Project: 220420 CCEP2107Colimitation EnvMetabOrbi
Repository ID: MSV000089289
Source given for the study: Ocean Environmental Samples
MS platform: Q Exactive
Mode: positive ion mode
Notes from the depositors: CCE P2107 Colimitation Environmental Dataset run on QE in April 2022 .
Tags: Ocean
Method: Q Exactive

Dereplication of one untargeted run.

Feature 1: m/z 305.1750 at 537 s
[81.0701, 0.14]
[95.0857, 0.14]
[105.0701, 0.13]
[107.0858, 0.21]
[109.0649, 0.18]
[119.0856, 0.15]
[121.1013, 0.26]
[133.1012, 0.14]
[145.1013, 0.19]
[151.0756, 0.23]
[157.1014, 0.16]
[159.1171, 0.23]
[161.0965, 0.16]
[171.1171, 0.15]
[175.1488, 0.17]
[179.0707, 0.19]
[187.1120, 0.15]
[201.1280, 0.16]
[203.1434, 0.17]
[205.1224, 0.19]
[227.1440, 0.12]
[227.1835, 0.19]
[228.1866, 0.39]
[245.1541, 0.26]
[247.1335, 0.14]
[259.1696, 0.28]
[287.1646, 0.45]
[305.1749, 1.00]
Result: Composition C18H25O4+; not identified further.

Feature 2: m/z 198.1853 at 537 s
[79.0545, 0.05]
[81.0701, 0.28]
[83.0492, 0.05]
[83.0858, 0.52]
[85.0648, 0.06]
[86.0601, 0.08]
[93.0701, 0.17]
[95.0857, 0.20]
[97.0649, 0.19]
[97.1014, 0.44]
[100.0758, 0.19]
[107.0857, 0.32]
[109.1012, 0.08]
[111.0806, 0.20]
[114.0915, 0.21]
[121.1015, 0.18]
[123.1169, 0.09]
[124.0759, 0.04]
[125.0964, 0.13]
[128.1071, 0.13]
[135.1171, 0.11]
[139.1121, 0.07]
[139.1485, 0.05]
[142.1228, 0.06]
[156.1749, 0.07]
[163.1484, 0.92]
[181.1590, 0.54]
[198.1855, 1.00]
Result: Level 3: related to the [M+H-H2O]+ ion of 3-hydroxylauric acid, CCCCCCCCCC(O)CC(=O)O, with +HN -O (-0.9840 Da). Ion formula C12H24NO+. Suggests O replaced by NH (such as acid to amide).

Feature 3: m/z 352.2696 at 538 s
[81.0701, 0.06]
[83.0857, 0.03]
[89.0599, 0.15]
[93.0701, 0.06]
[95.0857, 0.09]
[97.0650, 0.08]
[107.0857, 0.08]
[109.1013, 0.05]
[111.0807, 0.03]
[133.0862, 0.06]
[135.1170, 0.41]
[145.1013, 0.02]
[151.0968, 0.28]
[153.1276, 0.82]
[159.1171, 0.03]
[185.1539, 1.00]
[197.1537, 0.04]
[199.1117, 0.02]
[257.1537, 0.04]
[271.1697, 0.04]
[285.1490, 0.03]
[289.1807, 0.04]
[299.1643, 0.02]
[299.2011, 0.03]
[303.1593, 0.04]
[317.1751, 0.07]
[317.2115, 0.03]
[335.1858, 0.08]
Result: Composition C17H38NO6+; not identified further.

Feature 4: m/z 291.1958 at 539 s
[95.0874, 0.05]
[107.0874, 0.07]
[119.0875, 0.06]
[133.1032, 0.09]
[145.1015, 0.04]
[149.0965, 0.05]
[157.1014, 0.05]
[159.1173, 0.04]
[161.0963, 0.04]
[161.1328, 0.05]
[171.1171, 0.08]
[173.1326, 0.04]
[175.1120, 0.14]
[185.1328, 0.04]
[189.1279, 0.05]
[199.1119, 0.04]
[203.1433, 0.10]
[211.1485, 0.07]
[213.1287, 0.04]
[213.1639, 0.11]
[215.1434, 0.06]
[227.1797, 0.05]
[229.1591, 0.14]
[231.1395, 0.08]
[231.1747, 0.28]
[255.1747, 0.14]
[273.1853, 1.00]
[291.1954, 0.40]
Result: C18H27O3+; most likely C18H26O3 as [M+H]+. No structure assigned.

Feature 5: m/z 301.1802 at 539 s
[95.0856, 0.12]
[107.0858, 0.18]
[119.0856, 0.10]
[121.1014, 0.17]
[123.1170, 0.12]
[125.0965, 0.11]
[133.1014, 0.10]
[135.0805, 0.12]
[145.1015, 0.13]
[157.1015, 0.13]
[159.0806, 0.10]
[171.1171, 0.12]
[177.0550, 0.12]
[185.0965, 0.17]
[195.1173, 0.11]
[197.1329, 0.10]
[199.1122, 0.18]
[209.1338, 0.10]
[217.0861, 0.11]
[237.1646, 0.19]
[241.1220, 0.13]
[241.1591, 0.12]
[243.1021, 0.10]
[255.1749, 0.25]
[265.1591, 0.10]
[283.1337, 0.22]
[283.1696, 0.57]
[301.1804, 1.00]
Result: Composition C19H25O3+; not identified further.

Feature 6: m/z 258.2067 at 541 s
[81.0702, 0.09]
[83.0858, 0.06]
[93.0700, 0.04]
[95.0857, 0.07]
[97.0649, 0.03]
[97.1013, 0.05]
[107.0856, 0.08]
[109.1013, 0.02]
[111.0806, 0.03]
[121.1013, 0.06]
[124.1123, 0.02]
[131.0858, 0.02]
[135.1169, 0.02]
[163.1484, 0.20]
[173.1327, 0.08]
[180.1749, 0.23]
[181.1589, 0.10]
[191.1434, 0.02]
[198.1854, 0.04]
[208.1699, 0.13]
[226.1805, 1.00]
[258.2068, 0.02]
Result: Assigned ions: 226.1805 C13H24NO2+, 208.1699 C13H22NO+, 180.1749 C12H22N+, 163.1484 C12H19+. Composition C14H28NO3+; not identified further. Likely class: Fatty Acyls.

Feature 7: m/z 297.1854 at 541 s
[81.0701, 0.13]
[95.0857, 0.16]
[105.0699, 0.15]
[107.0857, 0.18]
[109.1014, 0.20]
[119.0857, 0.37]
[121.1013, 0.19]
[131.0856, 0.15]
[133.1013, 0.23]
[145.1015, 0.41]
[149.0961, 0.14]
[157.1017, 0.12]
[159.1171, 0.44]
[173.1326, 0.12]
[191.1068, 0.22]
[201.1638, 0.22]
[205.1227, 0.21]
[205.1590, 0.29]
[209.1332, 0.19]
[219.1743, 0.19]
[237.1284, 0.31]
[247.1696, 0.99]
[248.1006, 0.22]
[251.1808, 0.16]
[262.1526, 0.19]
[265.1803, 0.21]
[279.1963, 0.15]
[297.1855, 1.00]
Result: Composition C20H25O2+; not identified further.

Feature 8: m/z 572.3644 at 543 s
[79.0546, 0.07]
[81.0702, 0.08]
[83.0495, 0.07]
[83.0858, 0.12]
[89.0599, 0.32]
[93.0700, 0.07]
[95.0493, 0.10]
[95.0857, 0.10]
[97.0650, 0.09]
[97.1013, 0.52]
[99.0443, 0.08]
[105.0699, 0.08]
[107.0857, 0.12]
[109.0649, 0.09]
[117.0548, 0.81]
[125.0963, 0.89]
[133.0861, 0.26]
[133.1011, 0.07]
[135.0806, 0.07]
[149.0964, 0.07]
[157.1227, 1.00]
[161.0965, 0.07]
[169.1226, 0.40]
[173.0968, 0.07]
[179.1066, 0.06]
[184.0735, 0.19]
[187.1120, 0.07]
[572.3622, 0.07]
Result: C26H54NO12+; most likely C26H50O12 as [M+NH4]+. No structure assigned.
